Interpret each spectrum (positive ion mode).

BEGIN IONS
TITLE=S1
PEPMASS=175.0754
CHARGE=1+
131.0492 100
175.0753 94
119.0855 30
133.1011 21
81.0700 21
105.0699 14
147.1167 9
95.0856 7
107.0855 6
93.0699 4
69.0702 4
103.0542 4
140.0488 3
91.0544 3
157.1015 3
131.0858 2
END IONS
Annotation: Ion formula C11H11O2+; adduct and structure open. Eluted at 5.0 min.

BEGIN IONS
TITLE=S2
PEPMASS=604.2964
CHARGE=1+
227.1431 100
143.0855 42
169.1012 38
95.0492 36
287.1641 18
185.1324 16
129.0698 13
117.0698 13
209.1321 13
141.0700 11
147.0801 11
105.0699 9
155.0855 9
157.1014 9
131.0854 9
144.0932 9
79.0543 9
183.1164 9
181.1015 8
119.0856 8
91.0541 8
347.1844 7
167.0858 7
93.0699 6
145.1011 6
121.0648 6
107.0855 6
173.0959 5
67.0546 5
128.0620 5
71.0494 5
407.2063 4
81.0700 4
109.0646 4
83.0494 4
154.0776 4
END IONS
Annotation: Assigned ions: 287.1641 C18H23O3+, 227.1431 C16H19O+, 185.1324 C14H17+, 169.1012 C13H13+, 143.0855 C11H11+, 95.0492 C6H7O+. C28H46NO13+; most likely C28H42O13 as [M+NH4]+. No structure assigned. Eluted at 5.0 min.

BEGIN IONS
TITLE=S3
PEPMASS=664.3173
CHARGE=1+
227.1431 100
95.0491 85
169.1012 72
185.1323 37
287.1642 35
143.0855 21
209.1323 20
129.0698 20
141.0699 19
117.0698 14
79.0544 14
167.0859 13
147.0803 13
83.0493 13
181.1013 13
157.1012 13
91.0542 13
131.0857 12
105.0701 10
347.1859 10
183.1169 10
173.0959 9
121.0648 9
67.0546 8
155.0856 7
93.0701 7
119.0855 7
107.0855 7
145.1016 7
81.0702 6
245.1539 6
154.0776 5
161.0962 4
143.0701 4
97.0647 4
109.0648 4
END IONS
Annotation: C30H50NO15+; most likely C30H46O15 as [M+NH4]+. No structure assigned. Eluted at 5.0 min.

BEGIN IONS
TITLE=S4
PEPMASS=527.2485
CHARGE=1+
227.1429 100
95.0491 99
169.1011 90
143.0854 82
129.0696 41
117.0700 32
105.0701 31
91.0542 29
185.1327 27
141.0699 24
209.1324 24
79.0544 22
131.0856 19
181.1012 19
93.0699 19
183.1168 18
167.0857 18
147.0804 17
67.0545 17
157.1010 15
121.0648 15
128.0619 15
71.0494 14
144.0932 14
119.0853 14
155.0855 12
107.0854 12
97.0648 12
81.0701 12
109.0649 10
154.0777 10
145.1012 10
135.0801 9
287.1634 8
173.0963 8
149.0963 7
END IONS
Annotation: Ion formula C26H39O11+; adduct and structure open. Eluted at 5.1 min.

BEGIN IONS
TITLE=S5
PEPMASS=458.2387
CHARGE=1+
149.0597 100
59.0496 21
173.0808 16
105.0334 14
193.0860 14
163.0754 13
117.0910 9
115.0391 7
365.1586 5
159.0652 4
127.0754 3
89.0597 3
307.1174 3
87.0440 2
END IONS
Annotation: C22H36NO9+; most likely C22H32O9 as [M+NH4]+. No structure assigned. Eluted at 5.1 min.

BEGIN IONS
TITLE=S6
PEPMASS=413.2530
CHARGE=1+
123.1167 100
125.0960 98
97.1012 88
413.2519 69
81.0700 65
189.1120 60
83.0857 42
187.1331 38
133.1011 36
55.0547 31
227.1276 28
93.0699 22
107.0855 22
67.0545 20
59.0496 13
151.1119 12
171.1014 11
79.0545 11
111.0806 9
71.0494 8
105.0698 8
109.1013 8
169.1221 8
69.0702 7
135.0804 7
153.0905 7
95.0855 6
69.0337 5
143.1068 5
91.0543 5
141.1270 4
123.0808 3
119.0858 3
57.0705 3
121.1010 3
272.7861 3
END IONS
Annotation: Main product ions: 125.0960 C8H13O+, 123.1167 C9H15+, 97.1012 C7H13+. Best ion formula, uncertain: C22H37O7+. Eluted at 5.1 min.

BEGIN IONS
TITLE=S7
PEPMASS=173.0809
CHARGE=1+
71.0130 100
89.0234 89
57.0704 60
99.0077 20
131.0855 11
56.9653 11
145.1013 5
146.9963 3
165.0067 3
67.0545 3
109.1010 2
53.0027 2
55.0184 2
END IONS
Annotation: Fragment formulas: 89.0234 C3H5O3+, 71.0130 C3H3O2+, 57.0704 C4H9+. Ion formula C8H13O4+; adduct and structure open. Eluted at 5.2 min.

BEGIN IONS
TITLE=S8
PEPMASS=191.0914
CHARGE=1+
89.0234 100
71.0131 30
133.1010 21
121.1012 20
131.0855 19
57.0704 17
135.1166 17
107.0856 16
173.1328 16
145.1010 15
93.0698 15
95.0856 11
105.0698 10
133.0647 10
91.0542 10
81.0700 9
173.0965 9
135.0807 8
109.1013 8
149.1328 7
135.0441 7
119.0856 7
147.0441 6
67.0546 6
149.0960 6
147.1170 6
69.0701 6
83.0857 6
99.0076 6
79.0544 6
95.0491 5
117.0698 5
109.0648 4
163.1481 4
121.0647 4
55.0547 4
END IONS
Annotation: C8H15O5+; most likely C8H14O5 as [M+H]+. No structure assigned. Eluted at 5.2 min.

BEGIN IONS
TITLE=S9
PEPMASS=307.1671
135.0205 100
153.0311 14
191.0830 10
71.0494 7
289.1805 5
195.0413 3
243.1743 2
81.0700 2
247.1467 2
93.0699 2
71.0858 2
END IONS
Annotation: No confident match or formula. Eluted at 5.2 min.

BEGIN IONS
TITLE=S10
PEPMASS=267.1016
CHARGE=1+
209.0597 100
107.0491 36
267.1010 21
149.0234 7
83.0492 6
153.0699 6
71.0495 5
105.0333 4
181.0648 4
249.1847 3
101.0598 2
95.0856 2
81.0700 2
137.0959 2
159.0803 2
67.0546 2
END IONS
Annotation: Ion formula C17H15O3+; adduct and structure open. Eluted at 5.3 min.

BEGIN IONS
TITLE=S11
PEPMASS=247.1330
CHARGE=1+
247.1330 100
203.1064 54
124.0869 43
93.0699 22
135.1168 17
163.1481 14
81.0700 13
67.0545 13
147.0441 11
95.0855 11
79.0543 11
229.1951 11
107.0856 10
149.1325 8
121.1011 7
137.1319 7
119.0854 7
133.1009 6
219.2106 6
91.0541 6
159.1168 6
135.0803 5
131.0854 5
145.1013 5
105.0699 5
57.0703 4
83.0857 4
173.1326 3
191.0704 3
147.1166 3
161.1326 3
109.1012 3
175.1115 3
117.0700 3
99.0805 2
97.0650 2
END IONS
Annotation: Ion formula C15H19O3+; adduct and structure open. Eluted at 5.3 min.

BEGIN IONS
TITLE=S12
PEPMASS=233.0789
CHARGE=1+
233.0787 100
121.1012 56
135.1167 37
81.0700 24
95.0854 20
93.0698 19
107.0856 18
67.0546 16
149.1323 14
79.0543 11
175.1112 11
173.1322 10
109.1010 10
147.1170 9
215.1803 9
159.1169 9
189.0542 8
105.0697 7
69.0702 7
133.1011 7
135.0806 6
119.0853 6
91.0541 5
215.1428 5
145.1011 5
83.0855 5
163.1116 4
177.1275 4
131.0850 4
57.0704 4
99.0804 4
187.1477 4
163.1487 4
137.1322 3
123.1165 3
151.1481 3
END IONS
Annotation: Peaks explained: 121.1012 C9H13+, 81.0700 C6H9+. C11H14NaO4+; most likely C11H14O4 as [M+Na]+. No structure assigned. Eluted at 5.3 min.

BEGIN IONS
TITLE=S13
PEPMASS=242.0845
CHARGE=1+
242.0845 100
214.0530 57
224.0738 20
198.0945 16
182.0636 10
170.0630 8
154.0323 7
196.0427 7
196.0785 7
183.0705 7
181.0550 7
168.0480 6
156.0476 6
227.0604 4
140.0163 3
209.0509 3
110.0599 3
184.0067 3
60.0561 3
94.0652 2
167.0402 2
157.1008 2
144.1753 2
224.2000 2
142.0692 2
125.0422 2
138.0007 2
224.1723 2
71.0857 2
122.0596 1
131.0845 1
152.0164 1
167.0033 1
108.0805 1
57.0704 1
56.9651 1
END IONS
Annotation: C11H16NO3S+; most likely C11H15NO3S as [M+H]+. No structure assigned. Eluted at 5.4 min.

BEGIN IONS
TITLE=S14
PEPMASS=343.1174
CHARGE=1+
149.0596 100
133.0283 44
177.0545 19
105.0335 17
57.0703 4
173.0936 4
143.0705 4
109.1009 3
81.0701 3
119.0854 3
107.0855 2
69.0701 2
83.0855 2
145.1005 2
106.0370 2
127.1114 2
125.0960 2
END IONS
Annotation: Ion formula C19H19O6+; adduct and structure open. Eluted at 5.5 min.

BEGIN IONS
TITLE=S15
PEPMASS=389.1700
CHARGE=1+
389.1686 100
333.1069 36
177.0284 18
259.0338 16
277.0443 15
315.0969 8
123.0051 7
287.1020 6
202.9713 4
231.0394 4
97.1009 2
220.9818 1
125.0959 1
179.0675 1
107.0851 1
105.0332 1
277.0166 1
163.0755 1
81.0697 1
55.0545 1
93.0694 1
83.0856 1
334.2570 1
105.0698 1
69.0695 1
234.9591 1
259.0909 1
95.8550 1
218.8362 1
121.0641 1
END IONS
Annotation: Peaks explained: 333.1069 C12H23NaO7P+, 259.0338 C8H13NaO6P+, 177.0284 C4H11NaO4P+. C16H31NaO7P+; most likely C16H31O7P as [M+Na]+. No structure assigned. Eluted at 5.5 min.

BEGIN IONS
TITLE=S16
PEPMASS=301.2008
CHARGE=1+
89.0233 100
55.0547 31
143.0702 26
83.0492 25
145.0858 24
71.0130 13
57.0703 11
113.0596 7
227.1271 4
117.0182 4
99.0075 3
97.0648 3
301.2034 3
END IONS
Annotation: Ion formula C16H29O5+; adduct and structure open. Eluted at 5.7 min.
Candidates for C16H28O5 [M+H]+, with the chance of each: C=C(C)COC(CC(=O)OCCCC)C(=O)OCCCC (in silico) (0.07); C=CCCOC(CC(=O)OCCCC)C(=O)OCCCC (in silico) (0.03); none of these (0.90)

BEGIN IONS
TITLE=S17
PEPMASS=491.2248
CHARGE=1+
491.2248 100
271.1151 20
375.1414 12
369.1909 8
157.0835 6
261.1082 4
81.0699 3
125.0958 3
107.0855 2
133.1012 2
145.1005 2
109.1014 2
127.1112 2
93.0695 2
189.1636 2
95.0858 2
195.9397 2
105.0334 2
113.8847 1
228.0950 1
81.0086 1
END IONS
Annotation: C24H36NaO9+; most likely C24H36O9 as [M+Na]+. No structure assigned. Class: Benzene and substituted derivatives. Eluted at 5.7 min.

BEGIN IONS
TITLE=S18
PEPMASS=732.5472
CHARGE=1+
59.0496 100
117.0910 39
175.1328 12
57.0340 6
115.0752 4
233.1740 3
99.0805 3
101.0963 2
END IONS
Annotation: C36H74O13, seen as [M+NH4]+; assigned to PPG (12), CC(O)COC(C)COC(C)COC(C)COC(C)COC(C)COC(C)COC(C)COC(C)COC(C)COC(C)COC(C)CO. Eluted at 5.8 min.
Candidates for C36H74O13 [M+NH4]+, with the chance of each: PPG (12), CC(O)COC(C)COC(C)COC(C)COC(C)COC(C)COC(C)COC(C)COC(C)COC(C)COC(C)COC(C)CO (0.95); none of these (0.05)

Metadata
Acquired on: Q Exactive
Sample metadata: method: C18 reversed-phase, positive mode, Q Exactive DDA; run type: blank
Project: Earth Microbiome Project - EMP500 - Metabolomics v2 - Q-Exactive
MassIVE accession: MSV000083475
